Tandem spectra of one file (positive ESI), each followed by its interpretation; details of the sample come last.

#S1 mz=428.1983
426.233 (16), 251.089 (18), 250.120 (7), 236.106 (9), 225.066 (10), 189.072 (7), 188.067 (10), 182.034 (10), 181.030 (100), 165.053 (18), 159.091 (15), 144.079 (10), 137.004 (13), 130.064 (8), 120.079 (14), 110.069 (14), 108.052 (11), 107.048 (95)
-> Unassigned. RT 266 s.

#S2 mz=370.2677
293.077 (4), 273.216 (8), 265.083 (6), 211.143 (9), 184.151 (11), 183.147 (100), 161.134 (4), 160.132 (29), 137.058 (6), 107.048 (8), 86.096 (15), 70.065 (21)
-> C19H36N3O4+; most likely C19H35N3O4 as [M+H]+. No structure assigned. RT 269 s.
Peaks: 70.065 = C4H8N+ | 86.096 = C5H12N+ | 107.048 = C7H7O+ | 137.058 = C8H9O2+ | 160.132 = C8H18NO2+ | 183.147 = C10H19N2O+ | 211.143 = C11H19N2O2+ | 273.216 = C14H29N2O3+

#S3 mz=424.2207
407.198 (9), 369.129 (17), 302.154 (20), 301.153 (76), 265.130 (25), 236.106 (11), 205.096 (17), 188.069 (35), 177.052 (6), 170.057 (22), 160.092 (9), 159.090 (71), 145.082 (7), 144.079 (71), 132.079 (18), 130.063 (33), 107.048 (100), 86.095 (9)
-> C24H30N3O4+; most likely C24H29N3O4 as [M+H]+. No structure assigned. RT 271 s.
Peaks: 86.095 = C5H12N+ | 107.048 = C7H7O+ | 132.079 = C9H10N+ | 144.079 = C10H10N+ | 159.090 = C10H11N2+ | 188.069 = C11H10NO2+ | 205.096 = C11H13N2O2+ | 236.106 = C16H14NO+ | 265.130 = C17H17N2O+ | 301.153 = C17H21N2O3+

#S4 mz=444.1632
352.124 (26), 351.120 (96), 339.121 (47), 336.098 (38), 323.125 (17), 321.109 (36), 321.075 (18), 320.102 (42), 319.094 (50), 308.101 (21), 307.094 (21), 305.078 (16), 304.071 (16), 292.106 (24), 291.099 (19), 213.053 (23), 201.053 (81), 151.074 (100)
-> The ion is C23H26NO8+. RT 272 s.
Peaks: 151.074 = C9H11O2+ | 201.053 = C12H9O3+ | 213.053 = C13H9O3+ | 291.099 = C19H15O3+ | 307.094 = C19H15O4+ | 319.094 = C20H15O4+ | 321.109 = C20H17O4+ | 323.125 = C20H19O4+ | 339.121 = C20H19O5+ | 351.120 = C21H19O5+

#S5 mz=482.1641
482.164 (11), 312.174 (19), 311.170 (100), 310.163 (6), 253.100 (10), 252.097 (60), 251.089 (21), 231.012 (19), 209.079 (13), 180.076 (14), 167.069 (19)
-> Not annotated. RT 272 s.

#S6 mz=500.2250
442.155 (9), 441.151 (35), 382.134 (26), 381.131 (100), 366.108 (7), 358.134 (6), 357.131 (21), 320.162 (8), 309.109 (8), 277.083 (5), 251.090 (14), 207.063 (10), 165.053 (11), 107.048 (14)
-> Unassigned. RT 276 s.

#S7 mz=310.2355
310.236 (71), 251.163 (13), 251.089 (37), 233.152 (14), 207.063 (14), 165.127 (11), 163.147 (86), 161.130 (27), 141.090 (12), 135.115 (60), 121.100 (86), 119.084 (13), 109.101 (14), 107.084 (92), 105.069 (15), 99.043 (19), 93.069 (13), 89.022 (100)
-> The ion is C18H32NO3+. RT 277 s.
Peaks: 89.022 = C3H5O3+ | 93.069 = C7H9+ | 99.043 = C5H7O2+ | 105.069 = C8H9+ | 107.084 = C8H11+ | 109.101 = C8H13+ | 119.084 = C9H11+ | 121.100 = C9H13+ | 135.115 = C10H15+ | 141.090 = C8H13O2+ | 161.130 = C12H17+ | 163.147 = C12H19+ | 165.127 = C11H17O+ | 233.152 = C15H21O2+ | 251.163 = C15H23O3+ | 310.236 = C18H32NO3+ (precursor)

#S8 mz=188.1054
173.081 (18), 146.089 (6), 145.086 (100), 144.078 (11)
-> C12H14NO+; most likely C12H13NO as [M+H]+. No structure assigned. RT 281 s.

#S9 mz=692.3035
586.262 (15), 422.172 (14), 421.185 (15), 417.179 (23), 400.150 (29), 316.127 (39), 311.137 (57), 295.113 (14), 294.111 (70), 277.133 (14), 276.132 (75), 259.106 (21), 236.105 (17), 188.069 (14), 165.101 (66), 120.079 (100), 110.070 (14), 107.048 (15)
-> C39H42N5O7+; most likely C39H41N5O7 as [M+H]+. No structure assigned. RT 286 s.
Peaks: 107.048 = C7H7O+ | 110.070 = C5H8N3+ | 120.079 = C8H10N+ | 165.101 = C9H13N2O+ | 188.069 = C11H10NO2+ | 236.105 = C16H14NO+ | 259.106 = C14H15N2O3+ | 276.132 = C14H18N3O3+ | 294.111 = C18H16NO3+ | 311.137 = C18H19N2O3+ | 316.127 = C16H18N3O4+ | 422.172 = C28H24NO3+

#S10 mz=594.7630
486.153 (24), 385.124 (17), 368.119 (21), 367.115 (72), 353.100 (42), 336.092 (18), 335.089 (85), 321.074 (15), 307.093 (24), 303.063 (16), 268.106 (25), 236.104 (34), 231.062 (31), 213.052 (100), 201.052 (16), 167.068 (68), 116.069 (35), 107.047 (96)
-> No annotation. RT 287 s.

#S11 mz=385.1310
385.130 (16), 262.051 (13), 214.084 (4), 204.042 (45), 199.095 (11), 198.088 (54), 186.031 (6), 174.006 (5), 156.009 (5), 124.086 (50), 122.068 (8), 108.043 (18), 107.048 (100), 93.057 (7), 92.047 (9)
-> C19H21N4O3S+; most likely C19H20N4O3S as [M+H]+. No structure assigned. RT 289 s.
Peaks: 107.048 = C7H7O+ | 108.043 = C6H6NO+ | 124.086 = C6H10N3+ | 199.095 = C11H11N4+ | 214.084 = C13H12NO2+ | 262.051 = C13H12NO3S+ | 385.130 = C19H21N4O3S+ (precursor)
Ranked candidates for C19H20N4O3S [M+H]+: Cc1cc(C)nc(NS(=O)(=O)c2ccc(NCc3ccccc3O)cc2)n1 (39%) | Cc1cc(C)nc(NS(=O)(=O)c2ccc(NCc3ccc(O)cc3)cc2)n1 (in silico) (5%) | none of these (56%)

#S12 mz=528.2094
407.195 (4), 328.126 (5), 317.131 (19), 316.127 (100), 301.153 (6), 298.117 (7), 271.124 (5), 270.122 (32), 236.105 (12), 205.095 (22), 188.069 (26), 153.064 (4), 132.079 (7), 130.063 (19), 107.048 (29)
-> C30H30N3O6+; most likely C30H29N3O6 as [M+H]+. No structure assigned. RT 289 s.
Peaks: 107.048 = C7H7O+ | 130.063 = C9H8N+ | 132.079 = C9H10N+ | 153.064 = C7H9N2O2+ | 188.069 = C11H10NO2+ | 205.095 = C11H13N2O2+ | 236.105 = C16H14NO+ | 270.122 = C15H16N3O2+ | 298.117 = C16H16N3O3+ | 301.153 = C17H21N2O3+ | 316.127 = C16H18N3O4+ | 328.126 = C17H18N3O4+

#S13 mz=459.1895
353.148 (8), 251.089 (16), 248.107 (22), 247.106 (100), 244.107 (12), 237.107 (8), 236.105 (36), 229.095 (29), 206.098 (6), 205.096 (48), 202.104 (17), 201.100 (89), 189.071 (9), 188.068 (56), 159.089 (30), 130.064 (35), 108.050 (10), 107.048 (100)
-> C27H27N2O5+; most likely C27H26N2O5 as [M+H]+. No structure assigned. RT 298 s.
Peaks: 107.048 = C7H7O+ | 130.064 = C9H8N+ | 159.089 = C10H11N2+ | 188.068 = C11H10NO2+ | 201.100 = C12H13N2O+ | 205.096 = C11H13N2O2+ | 229.095 = C13H13N2O2+ | 236.105 = C16H14NO+ | 247.106 = C13H15N2O3+ | 251.089 = C13H15O5+

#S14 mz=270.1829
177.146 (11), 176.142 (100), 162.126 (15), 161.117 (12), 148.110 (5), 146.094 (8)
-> C18H24NO+; most likely C18H23NO as [M+H]+. No structure assigned. RT 317 s.
Peaks: 148.110 = C10H14N+ | 162.126 = C11H16N+ | 176.142 = C12H18N+

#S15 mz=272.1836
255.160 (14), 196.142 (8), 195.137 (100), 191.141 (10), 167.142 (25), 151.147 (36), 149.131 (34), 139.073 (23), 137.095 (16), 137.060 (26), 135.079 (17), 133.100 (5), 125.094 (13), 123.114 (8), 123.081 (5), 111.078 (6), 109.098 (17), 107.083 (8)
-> C14H26NO4+; most likely C14H22O4 as [M+NH4]+. No structure assigned. RT 331 s.
Peaks: 123.081 = C8H11O+ | 125.094 = C8H13O+ | 133.100 = C10H13+ | 135.079 = C9H11O+ | 137.060 = C8H9O2+ | 137.095 = C9H13O+ | 149.131 = C11H17+ | 151.147 = C11H19+ | 167.142 = C11H19O+ | 191.141 = C13H19O+ | 195.137 = C12H19O2+

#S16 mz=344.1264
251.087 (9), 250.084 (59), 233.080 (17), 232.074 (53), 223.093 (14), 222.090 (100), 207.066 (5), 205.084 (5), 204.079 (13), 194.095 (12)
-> C22H18NO3+; most likely C22H17NO3 as [M+H]+. No structure assigned. RT 339 s.
Peaks: 194.095 = C14H12N+ | 204.079 = C15H10N+ | 222.090 = C15H12NO+ | 232.074 = C16H10NO+ | 250.084 = C16H12NO2+

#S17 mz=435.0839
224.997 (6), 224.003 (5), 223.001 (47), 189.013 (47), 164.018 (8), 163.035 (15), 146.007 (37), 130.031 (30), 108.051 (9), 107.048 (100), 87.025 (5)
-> Not annotated. RT 342 s.

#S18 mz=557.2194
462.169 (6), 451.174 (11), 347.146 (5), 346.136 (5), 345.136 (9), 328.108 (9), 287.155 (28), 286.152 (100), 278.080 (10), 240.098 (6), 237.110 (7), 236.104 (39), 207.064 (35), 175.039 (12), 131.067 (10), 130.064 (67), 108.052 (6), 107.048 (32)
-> No confident match or formula. RT 348 s.

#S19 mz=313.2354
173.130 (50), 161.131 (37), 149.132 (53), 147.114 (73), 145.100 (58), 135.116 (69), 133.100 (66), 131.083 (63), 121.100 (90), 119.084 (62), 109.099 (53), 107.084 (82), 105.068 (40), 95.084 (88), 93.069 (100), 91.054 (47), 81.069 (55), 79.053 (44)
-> The ion is C18H33O4+. RT 361 s.
Peaks: 79.053 = C6H7+ | 81.069 = C6H9+ | 91.054 = C7H7+ | 93.069 = C7H9+ | 95.084 = C7H11+ | 105.068 = C8H9+ | 107.084 = C8H11+ | 109.099 = C8H13+ | 119.084 = C9H11+ | 121.100 = C9H13+ | 131.083 = C10H11+ | 133.100 = C10H13+ | 135.116 = C10H15+ | 145.100 = C11H13+ | 149.132 = C11H17+ | 161.131 = C12H17+

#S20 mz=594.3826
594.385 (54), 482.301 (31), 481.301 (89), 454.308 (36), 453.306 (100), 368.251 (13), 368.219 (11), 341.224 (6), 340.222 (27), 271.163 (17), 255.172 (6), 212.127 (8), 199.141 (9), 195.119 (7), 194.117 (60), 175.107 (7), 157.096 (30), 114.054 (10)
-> C30H52N5O7+; most likely C30H51N5O7 as [M+H]+. No structure assigned. Likely class: Peptidomimetics. RT 364 s.
Peaks: 114.054 = C5H8NO2+ | 157.096 = C7H13N2O2+ | 175.107 = C7H15N2O3+ | 194.117 = C11H16NO2+ | 212.127 = C11H18NO3+ | 255.172 = C18H23O+ | 271.163 = C13H23N2O4+ | 368.251 = C19H34N3O4+ | 482.301 = C28H40N3O4+ | 594.385 = C30H52N5O7+ (precursor)
Ranked candidates for C30H51N5O7 [M+H]+: Destruxin B, CCC(C)C1N=C(O)C2CCCN2C(=O)C(CC(C)C)OC(=O)CCN=C(O)C(C)N(C)C(=O)C(C(C)C)N(C)C1=O (11%) | Bursaphelocide-B, CCC(C)C1N=C(O)C2CCCN2C(=O)C(C(C)CC)OC(=O)CCN=C(O)C(C)N(C)C(=O)C(C(C)C)N(C)C1=O (4%) | none of these (85%)

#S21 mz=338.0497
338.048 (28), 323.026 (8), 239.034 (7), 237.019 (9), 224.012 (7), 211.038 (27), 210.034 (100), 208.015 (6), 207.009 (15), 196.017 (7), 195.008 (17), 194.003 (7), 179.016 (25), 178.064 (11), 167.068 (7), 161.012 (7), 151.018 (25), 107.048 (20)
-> C15H16NO4S2+; most likely C15H15NO4S2 as [M+H]+. No structure assigned. RT 394 s.
Peaks: 107.048 = C7H7O+ | 167.068 = C9H11O3+ | 178.064 = C13H8N+ | 179.016 = C9H7O2S+ | 207.009 = C10H7O3S+ | 237.019 = C11H9O4S+ | 239.034 = C11H11O4S+ | 338.048 = C15H16NO4S2+ (precursor)
Ranked candidates for C15H15NO4S2 [M+H]+: C=CCN1C(=O)C(=Cc2cc(OC)c(O)c(OC)c2)SC1=S (46%) | none of these (54%)

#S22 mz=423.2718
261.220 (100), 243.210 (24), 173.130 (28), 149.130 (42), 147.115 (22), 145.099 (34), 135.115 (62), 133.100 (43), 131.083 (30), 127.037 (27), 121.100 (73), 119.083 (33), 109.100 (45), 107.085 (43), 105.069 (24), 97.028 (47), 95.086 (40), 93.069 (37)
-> The ion is C24H39O6+. RT 400 s.
Peaks: 93.069 = C7H9+ | 95.086 = C7H11+ | 97.028 = C5H5O2+ | 105.069 = C8H9+ | 107.085 = C8H11+ | 109.100 = C8H13+ | 119.083 = C9H11+ | 121.100 = C9H13+ | 127.037 = C6H7O3+ | 133.100 = C10H13+ | 135.115 = C10H15+ | 147.115 = C11H15+ | 173.130 = C13H17+ | 243.210 = C18H27+ | 261.220 = C18H29O+

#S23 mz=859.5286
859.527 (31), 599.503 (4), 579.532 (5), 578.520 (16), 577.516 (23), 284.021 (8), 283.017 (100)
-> C43H81NaO13P+; most likely C43H81O13P as [M+Na]+. No structure assigned. Likely class: Glycerophospholipids. RT 570 s.
Peaks: 599.503 = C39H67O4+ | 859.527 = C43H81NaO13P+ (precursor)

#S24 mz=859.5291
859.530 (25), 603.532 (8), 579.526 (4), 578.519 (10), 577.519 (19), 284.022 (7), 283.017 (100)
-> C43H81NaO13P+; most likely C43H81O13P as [M+Na]+. No structure assigned. RT 790 s.
Peaks: 577.519 = C37H69O4+

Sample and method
Source given for the study: food metagenome
Acquired on: maXis
Preparation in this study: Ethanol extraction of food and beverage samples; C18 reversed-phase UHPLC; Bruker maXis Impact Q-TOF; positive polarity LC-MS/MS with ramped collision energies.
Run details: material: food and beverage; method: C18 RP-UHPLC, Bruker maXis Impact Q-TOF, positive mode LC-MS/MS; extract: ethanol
Study: Global Foodomics dataset 3500
